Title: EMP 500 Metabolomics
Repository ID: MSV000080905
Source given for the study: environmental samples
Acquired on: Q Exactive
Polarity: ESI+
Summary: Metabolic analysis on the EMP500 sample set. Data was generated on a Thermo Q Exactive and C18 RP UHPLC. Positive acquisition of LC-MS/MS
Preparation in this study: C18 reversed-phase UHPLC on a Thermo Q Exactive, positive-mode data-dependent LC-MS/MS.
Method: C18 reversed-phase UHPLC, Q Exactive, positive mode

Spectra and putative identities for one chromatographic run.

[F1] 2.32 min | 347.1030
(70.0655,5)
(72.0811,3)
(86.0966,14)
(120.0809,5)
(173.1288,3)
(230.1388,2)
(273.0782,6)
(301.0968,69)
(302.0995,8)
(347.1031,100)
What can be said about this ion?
Formula only (level 4): C20H14N2O4, [M+H]+.
Peaks:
347.1031: C20H15N2O4+ (precursor)
301.0968: C19H13N2O2+ (loss of CH2O2)

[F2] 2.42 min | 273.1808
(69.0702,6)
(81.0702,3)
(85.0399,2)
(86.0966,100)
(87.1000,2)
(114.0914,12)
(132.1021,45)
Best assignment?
Likely formula C13H24N2O4 ([M+H]+, ion C13H25N2O4+). Class: Carboxylic acids and derivatives. (p = 0.99).
Peaks:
132.1021: C6H14NO2+
114.0914: C6H12NO+
86.0966: C5H12N+
69.0702: C5H9+

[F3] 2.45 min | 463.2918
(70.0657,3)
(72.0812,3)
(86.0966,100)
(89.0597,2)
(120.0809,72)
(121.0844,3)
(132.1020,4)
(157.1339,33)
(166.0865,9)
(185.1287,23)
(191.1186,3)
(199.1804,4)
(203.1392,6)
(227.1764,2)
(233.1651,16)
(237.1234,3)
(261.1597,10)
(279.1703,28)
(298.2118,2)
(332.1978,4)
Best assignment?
Likely formula C24H38N4O5 ([M+H]+, ion C24H39N4O5+). (p = 0.97).
Peaks:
279.1703: C15H23N2O3+
261.1597: C15H21N2O2+
233.1651: C14H21N2O+
203.1392: C9H19N2O3+
199.1804: C11H23N2O+
185.1287: C9H17N2O2+
166.0865: C9H12NO2+
157.1339: C8H17N2O+
132.1020: C6H14NO2+
120.0809: C8H10N+
86.0966: C5H12N+

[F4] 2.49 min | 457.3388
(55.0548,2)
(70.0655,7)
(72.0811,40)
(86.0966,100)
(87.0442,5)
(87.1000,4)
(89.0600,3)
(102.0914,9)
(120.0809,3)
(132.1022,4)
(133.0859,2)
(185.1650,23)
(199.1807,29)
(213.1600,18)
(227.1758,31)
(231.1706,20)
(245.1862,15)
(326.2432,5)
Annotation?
Likely formula C23H44N4O5 ([M+H]+, ion C23H45N4O5+). (p = 0.98).
Peaks:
326.2432: C17H32N3O3+
245.1862: C12H25N2O3+
231.1706: C11H23N2O3+
227.1758: C12H23N2O2+
213.1600: C11H21N2O2+
199.1807: C11H23N2O+
185.1650: C10H21N2O+
102.0914: C5H12NO+
87.0442: C4H7O2+
86.0966: C5H12N+
72.0811: C4H10N+
70.0655: C4H8N+

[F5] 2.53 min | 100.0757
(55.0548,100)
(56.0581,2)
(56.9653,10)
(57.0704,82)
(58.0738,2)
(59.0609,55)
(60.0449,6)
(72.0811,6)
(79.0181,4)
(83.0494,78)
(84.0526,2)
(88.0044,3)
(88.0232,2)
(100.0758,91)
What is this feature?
The ion is C5H10NO+. (p = 1.00).
Peaks:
100.0758: C5H10NO+ (precursor)
83.0494: C5H7O+ (loss of NH3)
72.0811: C4H10N+ (loss of CO)
60.0449: C2H6NO+ (loss of C3H4)
57.0704: C4H9+ (loss of HNCO)
55.0548: C4H7+ (loss of CH3NO)

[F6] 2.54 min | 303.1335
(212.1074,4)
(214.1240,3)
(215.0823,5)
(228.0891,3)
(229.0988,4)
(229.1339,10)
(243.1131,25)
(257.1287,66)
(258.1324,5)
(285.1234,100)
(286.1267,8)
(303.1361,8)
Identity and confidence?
The ion is C16H19N2O4+. (p = 1.00).
Peaks:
303.1361: C16H19N2O4+ (precursor)
285.1234: C16H17N2O3+ (loss of H2O)
257.1287: C15H17N2O2+ (loss of CH2O2)
243.1131: C14H15N2O2+ (loss of C2H4O2)
229.1339: C14H17N2O+ (loss of C2H2O3)
229.0988: C13H13N2O2+ (loss of C3H6O2)
215.0823: C12H11N2O2+ (loss of C4H8O2)

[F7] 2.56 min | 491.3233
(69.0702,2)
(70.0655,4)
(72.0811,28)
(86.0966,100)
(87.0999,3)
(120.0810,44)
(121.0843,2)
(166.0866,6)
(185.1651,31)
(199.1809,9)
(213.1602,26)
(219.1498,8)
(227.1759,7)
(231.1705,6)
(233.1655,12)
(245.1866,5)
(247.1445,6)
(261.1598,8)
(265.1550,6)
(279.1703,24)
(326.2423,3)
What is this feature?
Likely formula C26H42N4O5 ([M+H]+, ion C26H43N4O5+). Class: Polypeptides. (p = 0.99).
Peaks:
279.1703: C15H23N2O3+
265.1550: C14H21N2O3+
261.1598: C15H21N2O2+
247.1445: C14H19N2O2+
245.1866: C12H25N2O3+
233.1655: C14H21N2O+
231.1705: C11H23N2O3+
227.1759: C12H23N2O2+
219.1498: C13H19N2O+
213.1602: C11H21N2O2+
199.1809: C11H23N2O+
185.1651: C10H21N2O+
166.0866: C9H12NO2+
120.0810: C8H10N+
86.0966: C5H12N+
72.0811: C4H10N+

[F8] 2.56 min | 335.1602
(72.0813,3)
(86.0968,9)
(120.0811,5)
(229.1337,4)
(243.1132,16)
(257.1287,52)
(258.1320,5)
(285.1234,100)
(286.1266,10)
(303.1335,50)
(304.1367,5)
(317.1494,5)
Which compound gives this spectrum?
Likely formula C17H22N2O5 ([M+H]+, ion C17H23N2O5+). (p = 0.97).
Peaks:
317.1494: C17H21N2O4+ (loss of H2O)
303.1335: C16H19N2O4+ (loss of CH4O)
285.1234: C16H17N2O3+ (loss of CH6O2)
257.1287: C15H17N2O2+ (loss of C2H6O3)
243.1132: C14H15N2O2+ (loss of C3H8O3)
120.0811: C8H10N+
86.0968: C5H12N+

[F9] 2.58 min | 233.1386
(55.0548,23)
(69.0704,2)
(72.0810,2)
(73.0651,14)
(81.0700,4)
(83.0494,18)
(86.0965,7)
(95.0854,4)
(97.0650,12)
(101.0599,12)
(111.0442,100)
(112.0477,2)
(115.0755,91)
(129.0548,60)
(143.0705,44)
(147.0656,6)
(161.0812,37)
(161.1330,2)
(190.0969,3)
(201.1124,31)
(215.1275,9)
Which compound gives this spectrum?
Likely formula C11H20O5 ([M+H]+, ion C11H21O5+). (p = 0.98).
Peaks:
215.1275: C11H19O4+ (loss of H2O)
201.1124: C10H17O4+ (loss of CH4O)
161.0812: C7H13O4+ (loss of C4H8O)
147.0656: C6H11O4+ (loss of C5H10O)
143.0705: C7H11O3+ (loss of C4H10O2)
129.0548: C6H9O3+
115.0755: C6H11O2+
111.0442: C6H7O2+
101.0599: C5H9O2+
97.0650: C6H9O+
95.0854: C7H11+
83.0494: C5H7O+
81.0700: C6H9+
73.0651: C4H9O+
55.0548: C4H7+
Chance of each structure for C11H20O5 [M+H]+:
6-O-(4-hydroxybutyl) 1-O-methyl hexanedioate, COC(=O)CCCCC(=O)OCCCCO 0.26
7-(4-hydroxybutoxy)-7-oxoheptanoic acid, O=C(O)CCCCCC(=O)OCCCCO 0.16
neopentyl glycol adipate, CC(C)(CO)COC(=O)CCCCC(=O)O 0.03
none of these 0.55

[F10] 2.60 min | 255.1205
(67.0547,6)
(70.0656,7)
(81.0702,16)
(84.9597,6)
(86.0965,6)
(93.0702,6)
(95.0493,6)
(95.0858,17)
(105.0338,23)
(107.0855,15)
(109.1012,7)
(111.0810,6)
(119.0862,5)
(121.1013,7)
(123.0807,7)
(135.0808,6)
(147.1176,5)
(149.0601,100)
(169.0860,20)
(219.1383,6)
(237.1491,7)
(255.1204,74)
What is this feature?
The ion is C11H20NaO5+. Another ion of the same compound would help confirm this. (p = 0.96).
Peaks:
255.1204: C11H20NaO5+ (precursor)
169.0860: C9H13O3+ (loss of C2H7NaO2)
149.0601: C9H9O2+
135.0808: C9H11O+
123.0807: C8H11O+
121.1013: C9H13+
119.0862: C9H11+
111.0810: C7H11O+
109.1012: C8H13+
107.0855: C8H11+
105.0338: C7H5O+
95.0858: C7H11+
95.0493: C6H7O+
93.0702: C7H9+
81.0702: C6H9+
67.0547: C5H7+

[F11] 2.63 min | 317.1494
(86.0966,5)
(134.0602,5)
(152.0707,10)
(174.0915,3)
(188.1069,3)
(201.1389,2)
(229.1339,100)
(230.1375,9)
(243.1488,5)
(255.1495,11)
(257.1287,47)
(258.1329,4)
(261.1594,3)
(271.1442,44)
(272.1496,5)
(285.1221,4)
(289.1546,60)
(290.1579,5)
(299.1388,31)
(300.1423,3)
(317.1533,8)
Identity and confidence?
Likely formula C17H20N2O4 ([M+H]+, ion C17H21N2O4+). Class: Tetrapyrroles and derivatives. (p = 0.86).
Peaks:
317.1533: C17H21N2O4+ (precursor)
299.1388: C17H19N2O3+ (loss of H2O)
289.1546: C16H21N2O3+ (loss of CO)
271.1442: C16H19N2O2+ (loss of CH2O2)
257.1287: C15H17N2O2+ (loss of C2H4O2)
255.1495: C16H19N2O+ (loss of CH2O3)
243.1488: C15H19N2O+ (loss of C2H2O3)
229.1339: C14H17N2O+ (loss of C3H4O3)
152.0707: C8H10NO2+
134.0602: C8H8NO+
86.0966: C5H12N+
Chance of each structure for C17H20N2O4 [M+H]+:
CCC1=C(C)C(=O)NC1=Cc1[nH]c(C=O)c(CCC(=O)O)c1C (in silico) 0.11
CCC1=C(C)C(=Cc2[nH]c(C=O)c(CCC(=O)O)c2C)NC1=O (in silico) 0.05
none of these 0.84

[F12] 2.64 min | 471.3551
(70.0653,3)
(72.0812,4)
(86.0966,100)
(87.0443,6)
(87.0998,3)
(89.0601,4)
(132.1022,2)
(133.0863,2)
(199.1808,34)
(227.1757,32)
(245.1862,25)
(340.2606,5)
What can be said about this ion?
Likely formula C24H46N4O5 ([M+H]+, ion C24H47N4O5+). (p = 0.99).
Peaks:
340.2606: C18H34N3O3+
245.1862: C12H25N2O3+
227.1757: C12H23N2O2+
199.1808: C11H23N2O+
87.0443: C4H7O2+
86.0966: C5H12N+
72.0812: C4H10N+

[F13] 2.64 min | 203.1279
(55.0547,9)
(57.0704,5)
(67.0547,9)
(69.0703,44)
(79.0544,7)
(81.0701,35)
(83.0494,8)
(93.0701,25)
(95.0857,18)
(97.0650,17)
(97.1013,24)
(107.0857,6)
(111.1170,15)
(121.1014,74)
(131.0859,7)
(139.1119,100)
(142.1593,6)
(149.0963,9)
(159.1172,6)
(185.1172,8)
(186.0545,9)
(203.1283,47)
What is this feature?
Level 2: Sebacic acid | C10H18O4 | [M+H]+ | O=C(O)CCCCCCCCC(=O)O In shorthand, FA 10:1;O2.
Peaks:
203.1283: C10H19O4+ (precursor)
149.0963: C10H13O+ (loss of 3 H2O)
139.1119: C9H15O+ (loss of CH2O2 + H2O)
131.0859: C10H11+ (loss of H8O4)
121.1014: C9H13+ (loss of CH6O4)
111.1170: C8H15+ (loss of C2H4O4)
107.0857: C8H11+ (loss of C2H8O4)
97.1013: C7H13+
97.0650: C6H9O+
95.0857: C7H11+
93.0701: C7H9+
83.0494: C5H7O+
81.0701: C6H9+
79.0544: C6H7+
69.0703: C5H9+
67.0547: C5H7+
55.0547: C4H7+

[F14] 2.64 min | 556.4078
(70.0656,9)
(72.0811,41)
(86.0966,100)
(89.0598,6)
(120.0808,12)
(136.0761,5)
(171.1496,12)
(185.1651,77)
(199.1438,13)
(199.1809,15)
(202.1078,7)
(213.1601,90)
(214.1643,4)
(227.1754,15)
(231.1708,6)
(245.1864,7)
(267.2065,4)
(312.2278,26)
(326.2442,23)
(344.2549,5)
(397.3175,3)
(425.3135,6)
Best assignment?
Likely formula C28H53N5O6 ([M+H]+, ion C28H54N5O6+). (p = 0.98).
Peaks:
425.3135: C22H41N4O4+
344.2549: C17H34N3O4+
326.2442: C17H32N3O3+
312.2278: C16H30N3O3+
267.2065: C15H27N2O2+
245.1864: C12H25N2O3+
231.1708: C11H23N2O3+
227.1754: C12H23N2O2+
213.1601: C11H21N2O2+
202.1078: C9H16NO4+
199.1809: C11H23N2O+
199.1438: C10H19N2O2+
185.1651: C10H21N2O+
171.1496: C9H19N2O+
136.0761: C8H10NO+
120.0808: C8H10N+
86.0966: C5H12N+
72.0811: C4H10N+
70.0656: C4H8N+

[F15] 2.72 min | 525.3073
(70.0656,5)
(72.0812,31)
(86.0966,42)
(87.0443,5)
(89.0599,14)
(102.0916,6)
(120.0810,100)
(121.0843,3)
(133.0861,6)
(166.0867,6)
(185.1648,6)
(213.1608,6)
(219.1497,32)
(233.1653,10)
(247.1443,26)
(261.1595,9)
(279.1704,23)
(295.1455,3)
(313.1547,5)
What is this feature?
Likely formula C29H40N4O5 ([M+H]+, ion C29H41N4O5+). (p = 0.97).
Peaks:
313.1547: C18H21N2O3+
279.1704: C15H23N2O3+
261.1595: C15H21N2O2+
247.1443: C14H19N2O2+
233.1653: C14H21N2O+
219.1497: C13H19N2O+
213.1608: C11H21N2O2+
185.1648: C10H21N2O+
166.0867: C9H12NO2+
120.0810: C8H10N+
102.0916: C5H12NO+
87.0443: C4H7O2+
86.0966: C5H12N+
72.0812: C4H10N+
70.0656: C4H8N+

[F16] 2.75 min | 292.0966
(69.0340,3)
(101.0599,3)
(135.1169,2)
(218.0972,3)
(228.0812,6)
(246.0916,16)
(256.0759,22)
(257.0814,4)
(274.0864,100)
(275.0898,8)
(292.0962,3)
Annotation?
Likely formula C18H13NO3 ([M+H]+, ion C18H14NO3+). (p = 0.91).
Peaks:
292.0962: C18H14NO3+ (precursor)
274.0864: C18H12NO2+ (loss of H2O)
256.0759: C18H10NO+ (loss of 2 H2O)
246.0916: C17H12NO+ (loss of CH2O2)
228.0812: C17H10N+ (loss of CH2O2 + H2O)

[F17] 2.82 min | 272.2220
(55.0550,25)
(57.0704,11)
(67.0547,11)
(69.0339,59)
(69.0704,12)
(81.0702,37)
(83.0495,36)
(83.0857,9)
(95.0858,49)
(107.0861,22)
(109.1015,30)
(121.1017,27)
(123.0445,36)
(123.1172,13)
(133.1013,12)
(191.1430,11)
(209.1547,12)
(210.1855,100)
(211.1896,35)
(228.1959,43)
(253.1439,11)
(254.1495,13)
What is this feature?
The ion is C15H30NO3+. (p = 0.99).
Peaks:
228.1959: C13H26NO2+ (loss of C2H4O)
210.1855: C13H24NO+ (loss of C2H6O2)
209.1547: C13H21O2+ (loss of C2H9NO)
191.1430: C13H19O+ (loss of C2H11NO2)
133.1013: C10H13+
123.1172: C9H15+
123.0445: C7H7O2+
121.1017: C9H13+
109.1015: C8H13+
107.0861: C8H11+
95.0858: C7H11+
83.0857: C6H11+
83.0495: C5H7O+
81.0702: C6H9+
69.0704: C5H9+
69.0339: C4H5O+
67.0547: C5H7+
57.0704: C4H9+
55.0550: C4H7+

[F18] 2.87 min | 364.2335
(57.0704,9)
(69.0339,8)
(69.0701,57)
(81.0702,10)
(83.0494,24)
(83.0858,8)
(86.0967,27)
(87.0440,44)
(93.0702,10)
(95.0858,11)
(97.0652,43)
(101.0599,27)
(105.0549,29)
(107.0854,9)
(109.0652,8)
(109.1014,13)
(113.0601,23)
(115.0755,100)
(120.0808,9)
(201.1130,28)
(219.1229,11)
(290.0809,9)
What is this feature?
The ion is C17H34NO7+. (p = 0.98).
Peaks:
219.1229: C10H19O5+
201.1130: C10H17O4+
115.0755: C6H11O2+
113.0601: C6H9O2+
109.1014: C8H13+
109.0652: C7H9O+
107.0854: C8H11+
105.0549: C4H9O3+
101.0599: C5H9O2+
97.0652: C6H9O+
95.0858: C7H11+
93.0702: C7H9+
87.0440: C4H7O2+
83.0858: C6H11+
83.0494: C5H7O+
81.0702: C6H9+
69.0701: C5H9+
69.0339: C4H5O+
57.0704: C4H9+

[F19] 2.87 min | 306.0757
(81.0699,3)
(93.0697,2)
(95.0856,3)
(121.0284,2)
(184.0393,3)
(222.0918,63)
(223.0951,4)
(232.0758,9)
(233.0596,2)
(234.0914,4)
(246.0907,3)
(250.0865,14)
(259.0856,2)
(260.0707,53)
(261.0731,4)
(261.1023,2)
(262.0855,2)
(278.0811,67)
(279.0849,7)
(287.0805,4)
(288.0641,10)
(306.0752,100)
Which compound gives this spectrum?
Likely formula C18H11NO4 ([M+H]+, ion C18H12NO4+). (p = 0.92).
Peaks:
306.0752: C18H12NO4+ (precursor)
278.0811: C17H12NO3+ (loss of CO)
260.0707: C17H10NO2+ (loss of CH2O2)
250.0865: C16H12NO2+ (loss of C2O2)
234.0914: C16H12NO+ (loss of C2O3)
232.0758: C16H10NO+ (loss of C2H2O3)
222.0918: C15H12NO+ (loss of C3O3)
184.0393: C11H6NO2+

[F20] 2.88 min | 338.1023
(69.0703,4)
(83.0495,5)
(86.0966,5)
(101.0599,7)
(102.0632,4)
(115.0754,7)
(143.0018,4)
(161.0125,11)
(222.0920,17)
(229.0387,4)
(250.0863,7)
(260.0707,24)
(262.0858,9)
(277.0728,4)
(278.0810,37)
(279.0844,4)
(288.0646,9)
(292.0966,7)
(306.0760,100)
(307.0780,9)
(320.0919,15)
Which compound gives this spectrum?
Likely formula C19H15NO5 ([M+H]+, ion C19H16NO5+). (p = 0.83).
Peaks:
320.0919: C19H14NO4+ (loss of H2O)
306.0760: C18H12NO4+ (loss of CH4O)
292.0966: C18H14NO3+ (loss of CH2O2)
288.0646: C18H10NO3+ (loss of CH6O2)
278.0810: C17H12NO3+ (loss of C2H4O2)
262.0858: C17H12NO2+ (loss of C2H4O3)
260.0707: C17H10NO2+ (loss of C2H6O3)
250.0863: C16H12NO2+ (loss of C3H4O3)
222.0920: C15H12NO+
101.0599: C5H9O2+
83.0495: C5H7O+
69.0703: C5H9+
Chance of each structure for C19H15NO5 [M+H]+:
COC(=O)C(=Cc1ccc(O)cc1)c1[nH]c2ccccc2c1C(=O)O 0.10
none of these 0.90
